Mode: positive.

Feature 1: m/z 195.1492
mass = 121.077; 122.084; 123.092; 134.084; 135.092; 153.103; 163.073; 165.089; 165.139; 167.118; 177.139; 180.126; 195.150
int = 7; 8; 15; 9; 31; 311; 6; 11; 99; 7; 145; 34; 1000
annotation = -; -; C7H11N2+; -; C8H11N2+; C8H13N2O+; -; -; C10H17N2+; -; C11H17N2+; C10H16N2O+•; precursor
Interpretation: The ion is C11H19N2O+. Confidence 0.99. RT 4.2 min.

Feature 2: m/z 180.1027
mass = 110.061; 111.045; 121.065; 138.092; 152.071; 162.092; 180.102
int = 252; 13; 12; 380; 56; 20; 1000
annotation = C6H8NO+; -; -; C8H12NO+; C8H10NO2+; C10H12NO+; precursor
Interpretation: phenacetin, C10H13NO2, [M+H]+, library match (level 2). SMILES CCOc1ccc(NC(C)=O)cc1 Ambiguous: propham (CC(C)OC(=O)Nc1ccccc1) fits too. (Benzenoids / Benzene and substituted derivatives). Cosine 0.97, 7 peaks. RT 4.0 min.

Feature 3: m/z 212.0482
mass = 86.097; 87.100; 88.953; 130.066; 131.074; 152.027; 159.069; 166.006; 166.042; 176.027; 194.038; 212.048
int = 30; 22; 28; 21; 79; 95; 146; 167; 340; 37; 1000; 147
annotation = -; -; -; -; -; C8H7ClN+; C10H9NO+•; C8H5ClNO+; C9H9ClN+; -; C10H9ClNO+; precursor
Interpretation: C10H11ClNO2+; most likely C10H10ClNO2 as [M+H]+. No structure assigned. Confidence 0.75. RT 4.0 min.
Ranked candidates for C10H10ClNO2 [M+H]+: 5-chloro-3-(2-hydroxyethyl)-1,3-dihydroindol-2-one, O=C1Nc2ccc(Cl)cc2C1CCO 10%; N-(4-chloro-2-methylphenyl)-2-oxopropanamide, CC(=O)C(=O)Nc1ccc(Cl)cc1C 4%; none of these 86%

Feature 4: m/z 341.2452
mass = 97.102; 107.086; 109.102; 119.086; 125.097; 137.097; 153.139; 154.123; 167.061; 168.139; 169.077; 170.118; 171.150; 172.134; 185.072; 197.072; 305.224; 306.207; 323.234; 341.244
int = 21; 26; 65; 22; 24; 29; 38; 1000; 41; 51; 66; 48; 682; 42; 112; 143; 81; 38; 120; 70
annotation = -; -; C8H13+; -; -; -; -; C9H16NO+; -; C10H18NO+; C11H9N2+; C9H16NO2+; C9H19N2O+; C9H18NO2+; -; -; C18H29N2O2+; -; C18H31N2O3+; precursor
Interpretation: C18H33N2O4+; most likely C18H32N2O4 as [M+H]+. No structure assigned. Confidence 0.86. RT 4.5 min.

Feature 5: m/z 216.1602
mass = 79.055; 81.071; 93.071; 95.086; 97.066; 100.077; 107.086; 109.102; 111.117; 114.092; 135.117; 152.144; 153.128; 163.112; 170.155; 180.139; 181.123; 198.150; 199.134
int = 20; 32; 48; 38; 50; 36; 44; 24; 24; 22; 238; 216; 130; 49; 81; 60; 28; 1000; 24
annotation = C6H7+; C6H9+; C7H9+; C7H11+; C6H9O+; C5H10NO+; C8H11+; C8H13+; C8H15+; -; C10H15+; C10H18N+; C10H17O+; C11H15O+; C10H20NO+; C11H18NO+; C11H17O2+; C11H20NO2+; C11H19O3+
Interpretation: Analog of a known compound (CCCC(C)CC(CN)CC(=O)O); mass difference +27.9949, +CO. 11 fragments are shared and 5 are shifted. Ion C11H22NO3+, neutral C11H21NO3. Treat the relationship as a lead only. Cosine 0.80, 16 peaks. RT 4.2 min.

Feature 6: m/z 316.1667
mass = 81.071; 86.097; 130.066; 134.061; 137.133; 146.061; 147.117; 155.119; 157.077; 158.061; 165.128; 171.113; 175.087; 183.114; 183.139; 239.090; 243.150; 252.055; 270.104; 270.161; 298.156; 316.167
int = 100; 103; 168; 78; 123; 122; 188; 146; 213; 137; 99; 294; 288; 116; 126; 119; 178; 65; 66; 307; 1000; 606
annotation = -; C5H12N+; C9H8N+; C8H8NO+; -; C9H8NO+; -; C8H15N2O+; C10H9N2+; C10H8NO+; -; C8H15N2O2+; C10H11N2O+; C9H15N2O2+; -; -; C15H19N2O+; -; -; C16H20N3O+; C17H20N3O2+; precursor
Interpretation: [M+H]+ of C17H21N3O3; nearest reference CC(C)CC1NC(=O)C2CC3(O)c4ccccc4NC3N2C1=O, or a close isomer. Belongs to Organoheterocyclic compounds > Indoles and derivatives. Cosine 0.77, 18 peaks. RT 4.0 min.

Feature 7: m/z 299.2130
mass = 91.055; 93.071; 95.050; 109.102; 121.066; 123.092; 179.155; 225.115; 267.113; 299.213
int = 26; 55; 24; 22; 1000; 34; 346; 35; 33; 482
annotation = -; C7H9+; -; -; C8H9O+; -; C11H19N2+; -; -; precursor
Interpretation: The ion is C19H27N2O+. Confidence 0.99. RT 4.4 min.

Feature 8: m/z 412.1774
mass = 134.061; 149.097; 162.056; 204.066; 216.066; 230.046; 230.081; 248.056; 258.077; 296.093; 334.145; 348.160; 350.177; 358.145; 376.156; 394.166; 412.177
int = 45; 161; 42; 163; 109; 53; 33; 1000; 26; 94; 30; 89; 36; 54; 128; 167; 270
annotation = C8H8NO+; C10H13O+; C9H8NO2+; C11H10NO3+; C12H10NO3+; C12H8NO4+; -; C12H10NO5+; -; C17H14NO4+; -; C22H22NO3+; -; C23H20NO3+; C23H22NO4+; C23H24NO5+; precursor
Interpretation: C23H26NO6+; most likely C23H25NO6 as [M+H]+. No structure assigned. Confidence 0.83. RT 4.6 min.

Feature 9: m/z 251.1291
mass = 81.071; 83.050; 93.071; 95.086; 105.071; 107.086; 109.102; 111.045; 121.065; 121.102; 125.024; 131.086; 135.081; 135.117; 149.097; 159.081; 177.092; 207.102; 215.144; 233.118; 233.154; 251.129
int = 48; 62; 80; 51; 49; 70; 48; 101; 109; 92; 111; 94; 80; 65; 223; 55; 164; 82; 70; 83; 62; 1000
annotation = C6H9+; C5H7O+; C7H9+; C7H11+; C8H9+; C8H11+; C8H13+; C6H7O2+; C8H9O+; C9H13+; C6H5O3+; C10H11+; C9H11O+; C10H15+; C10H13O+; C11H11O+; C11H13O2+; C12H15O3+; -; C14H17O3+; -; precursor
Interpretation: C14H19O4+; most likely C14H18O4 as [M+H]+. No structure assigned. Confidence 0.83. RT 4.3 min.

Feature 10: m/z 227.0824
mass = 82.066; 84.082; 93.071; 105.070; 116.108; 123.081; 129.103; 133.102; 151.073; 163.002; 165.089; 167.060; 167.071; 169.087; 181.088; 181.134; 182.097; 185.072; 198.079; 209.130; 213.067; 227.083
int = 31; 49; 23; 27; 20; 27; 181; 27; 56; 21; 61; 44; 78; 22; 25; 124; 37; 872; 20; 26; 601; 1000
annotation = -; -; -; -; -; -; -; -; -; -; -; C11H7N2+; -; -; -; -; -; C11H9N2O+; -; -; C12H9N2O2+; precursor
Interpretation: C13H11N2O2+; most likely C13H10N2O2 as [M+H]+. No structure assigned. Confidence 0.95. RT 4.0 min.
Ranked candidates for C13H10N2O2 [M+H]+: methyl 9H-pyrido[3,4-b]indole-3-carboxylate, COC(=O)c1cc2c(cn1)[nH]c1ccccc12 42%; COC(=O)c1nccc2c1[nH]c1ccccc12 16%; methyl 1H-benzo[f]benzimidazole-2-carboxylate, COC(=O)c1nc2cc3ccccc3cc2[nH]1 4%; none of these 38%

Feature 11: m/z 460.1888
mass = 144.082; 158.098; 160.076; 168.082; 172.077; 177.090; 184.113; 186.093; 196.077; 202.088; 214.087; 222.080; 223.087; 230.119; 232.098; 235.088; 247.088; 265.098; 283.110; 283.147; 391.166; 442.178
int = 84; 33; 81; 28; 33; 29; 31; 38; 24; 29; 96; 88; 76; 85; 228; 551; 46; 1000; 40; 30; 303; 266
annotation = C10H10N+; -; C10H10NO+; -; -; -; -; -; -; -; C13H12NO2+; -; C14H11N2O+; C14H16NO2+; C13H14NO3+; C15H11N2O+; C16H11N2O+; C16H13N2O2+; -; -; C23H23N2O4+; C26H24N3O4+
Interpretation: Ion C26H26N3O5+; neutral C26H25N3O5, RDBE 16; structure open. RT 4.2 min.

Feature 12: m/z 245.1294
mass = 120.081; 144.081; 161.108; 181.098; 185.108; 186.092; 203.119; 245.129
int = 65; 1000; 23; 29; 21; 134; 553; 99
annotation = C8H10N+; C10H10N+; -; -; -; C12H12NO+; C12H15N2O+; precursor
Interpretation: The ion is C14H17N2O2+. Confidence 0.90. RT 4.1 min.

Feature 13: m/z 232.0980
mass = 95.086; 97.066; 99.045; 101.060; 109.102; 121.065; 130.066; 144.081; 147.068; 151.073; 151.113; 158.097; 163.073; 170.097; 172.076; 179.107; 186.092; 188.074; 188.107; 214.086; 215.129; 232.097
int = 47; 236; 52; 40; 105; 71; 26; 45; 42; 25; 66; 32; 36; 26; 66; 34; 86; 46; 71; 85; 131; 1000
annotation = C7H11+; C6H9O+; C5H7O2+; C5H9O2+; -; C8H9O+; C9H8N+; C10H10N+; C9H9NO+•; -; -; C11H12N+; -; C12H12N+; C11H10NO+; -; C12H12NO+; -; C12H14NO+; -; -; precursor
Interpretation: The ion is C13H14NO3+. Confidence 0.95. RT 4.2 min.
Ranked candidates for C13H13NO3 [M+H]+: 3-(4-hydroxy-2-methylquinolin-3-yl)propanoic acid, Cc1nc2ccccc2c(O)c1CCC(=O)O 7%; Cc1ccc(-c2c(C(=O)O)cc3n2CCC3)o1 (in silico) 5%; Pestallic acid G, CC(=CCC(=O)O)c1cc2cc(N)ccc2o1 3%; none of these 85%

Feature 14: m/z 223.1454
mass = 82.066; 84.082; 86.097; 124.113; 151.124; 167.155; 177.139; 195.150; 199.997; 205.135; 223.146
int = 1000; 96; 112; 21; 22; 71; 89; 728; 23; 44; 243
annotation = C5H8N+; C5H10N+; C5H12N+; -; -; C10H19N2+; C11H17N2+; C11H19N2O+; -; C12H17N2O+; precursor
Interpretation: The ion is C12H19N2O2+. Likely class: Carboxylic acids and derivatives. Confidence 0.94. RT 4.2 min.

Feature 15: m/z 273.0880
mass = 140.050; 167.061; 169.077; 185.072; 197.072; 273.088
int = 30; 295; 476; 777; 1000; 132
annotation = -; C11H7N2+; C11H9N2+; C11H9N2O+; C12H9N2O+; precursor
Interpretation: C14H13N2O4+; most likely C14H12N2O4 as [M+H]+. No structure assigned. Likely class: Harmala alkaloids. Confidence 0.73. RT 4.1 min.

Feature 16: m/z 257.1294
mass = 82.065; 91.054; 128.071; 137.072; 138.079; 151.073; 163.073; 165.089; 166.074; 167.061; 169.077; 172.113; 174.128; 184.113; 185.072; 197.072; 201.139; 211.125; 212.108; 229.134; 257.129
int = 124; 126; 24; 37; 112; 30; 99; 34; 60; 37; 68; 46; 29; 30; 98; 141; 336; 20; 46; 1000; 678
annotation = C5H8N+; C7H7+; -; -; C7H10N2O+•; -; -; -; -; -; C11H9N2+; C12H14N+; -; -; C11H9N2O+; C12H9N2O+; C13H17N2+; -; C14H14NO+; C14H17N2O+; precursor
Interpretation: The ion is C15H17N2O2+. Likely class: Carboxylic acids and derivatives. Confidence 0.99. RT 4.1 min.

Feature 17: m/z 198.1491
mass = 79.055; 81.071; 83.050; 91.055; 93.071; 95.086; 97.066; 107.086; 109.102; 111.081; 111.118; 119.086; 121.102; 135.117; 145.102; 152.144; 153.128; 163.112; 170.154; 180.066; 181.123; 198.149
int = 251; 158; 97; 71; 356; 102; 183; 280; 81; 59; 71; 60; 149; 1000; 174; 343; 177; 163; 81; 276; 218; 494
annotation = C6H7+; C6H9+; C5H7O+; C7H7+; C7H9+; C7H11+; C6H9O+; C8H11+; C8H13+; C7H11O+; C8H15+; C9H11+; C9H13+; C10H15+; C11H13+; C10H18N+; C10H17O+; C11H15O+; C10H20NO+; -; C11H17O2+; precursor
Interpretation: The ion is C11H20NO2+. Confidence 1.00. RT 4.2 min.

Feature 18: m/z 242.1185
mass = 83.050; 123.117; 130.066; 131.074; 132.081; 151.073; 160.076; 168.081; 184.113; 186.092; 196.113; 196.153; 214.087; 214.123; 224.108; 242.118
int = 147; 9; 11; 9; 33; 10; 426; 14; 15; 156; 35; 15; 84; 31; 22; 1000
annotation = C5H7O+; -; -; -; C9H10N+; -; C10H10NO+; -; -; C12H12NO+; C14H14N+; -; C13H12NO2+; -; C15H14NO+; precursor
Interpretation: The ion is C15H16NO2+. Confidence 1.00. RT 4.4 min.

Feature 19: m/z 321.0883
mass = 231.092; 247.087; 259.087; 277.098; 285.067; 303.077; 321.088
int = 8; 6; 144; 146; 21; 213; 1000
annotation = -; -; C17H11N2O+; C17H13N2O2+; -; C18H11N2O3+; precursor
Interpretation: C18H13N2O4+; most likely C18H12N2O4 as [M+H]+. No structure assigned. Confidence 0.95. RT 4.1 min.

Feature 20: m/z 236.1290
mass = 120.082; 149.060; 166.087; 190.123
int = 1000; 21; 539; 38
annotation = C8H10N+ phenylalanine immonium; C9H9O2+ from *C(Cc1ccccc1)C(=O)O; C9H12NO2+ from *NC(Cc1ccccc1)C(=O)O; C12H16NO+
Interpretation: [M+H]+ of Phe-C4:0 (C13H17NO3); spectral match. CCCC(=O)NC(Cc1ccccc1)C(=O)O A positional isomer or stereoisomer could give the same spectrum. RT 4.3 min.

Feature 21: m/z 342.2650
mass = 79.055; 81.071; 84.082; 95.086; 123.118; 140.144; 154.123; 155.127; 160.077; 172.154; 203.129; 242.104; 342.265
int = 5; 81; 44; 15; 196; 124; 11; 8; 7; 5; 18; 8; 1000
annotation = -; C6H9+; C5H10N+; C7H11+; C9H15+; C9H18N+; C9H16NO+; -; -; -; C10H19O4+; -; precursor
Interpretation: The ion is C19H36NO4+. Likely class: Fatty Acyls. Confidence 1.00. RT 4.5 min.

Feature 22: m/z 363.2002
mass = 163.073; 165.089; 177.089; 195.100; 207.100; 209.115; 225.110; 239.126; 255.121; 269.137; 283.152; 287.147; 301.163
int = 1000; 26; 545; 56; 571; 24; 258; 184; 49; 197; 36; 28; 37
annotation = C6H7N6+; -; C7H9N6+; C7H11N6O+; -; -; C7H17N2O6+; C8H19N2O6+; -; C10H17N6O3+; -; -; -
Interpretation: C13H27N6O6+; most likely C13H26N6O6 as [M+H]+. No structure assigned. Likely class: Organonitrogen compounds. Confidence 0.94. RT 4.3 min.
Ranked candidates for C13H26N6O6 [M+H]+: COCN(CO)c1nc(N(CO)COC)nc(N(COC)COC)n1 46%; COCN(COC)c1nc(N(CO)CO)nc(N(COC)COC)n1 23%; none of these 31%

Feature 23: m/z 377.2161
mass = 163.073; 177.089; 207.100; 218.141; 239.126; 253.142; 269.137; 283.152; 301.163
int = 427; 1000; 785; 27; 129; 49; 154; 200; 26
annotation = C6H7N6+; C7H9N6+; -; -; C8H19N2O6+; C9H21N2O6+; -; C11H19N6O3+; C11H21N6O4+
Interpretation: [M+H]+ of C14H28N6O6; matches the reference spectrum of COCN(COC)c1nc(N(CO)COC)nc(N(COC)COC)n1. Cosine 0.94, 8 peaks. RT 4.5 min.

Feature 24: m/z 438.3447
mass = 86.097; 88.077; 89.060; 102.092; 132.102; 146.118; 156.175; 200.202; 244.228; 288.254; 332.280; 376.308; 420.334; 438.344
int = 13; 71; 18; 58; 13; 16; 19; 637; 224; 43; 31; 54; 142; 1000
annotation = -; C4H10NO+; -; C5H12NO+; -; -; -; C12H26NO+; C14H30NO2+; C16H34NO3+; C18H38NO4+; C20H42NO5+; C22H46NO6+; precursor
Interpretation: Best formula C22H47NO7 as [M+H]+; not identified further. RT 4.5 min.

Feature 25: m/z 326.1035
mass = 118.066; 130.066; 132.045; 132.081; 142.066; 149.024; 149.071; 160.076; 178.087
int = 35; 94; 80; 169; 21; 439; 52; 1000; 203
annotation = -; C9H8N+; C8H6NO+; C9H10N+; -; C8H5O3+; -; C10H10NO+; C10H12NO2+
Interpretation: Formula only (level 4): C18H15NO5, [M+H]+. RT 4.2 min.

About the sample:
Listed for the study as a whole: Epicoccum, Bacillus
Mass spectrometer: Q Exactive
Preparation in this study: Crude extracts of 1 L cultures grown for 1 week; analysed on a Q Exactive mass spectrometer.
Material: crude extract of culture
Time: 1 week
Setting: light
Title: Florida Citrus Strains crude extracts - 02212020
Keywords: citrus
MassIVE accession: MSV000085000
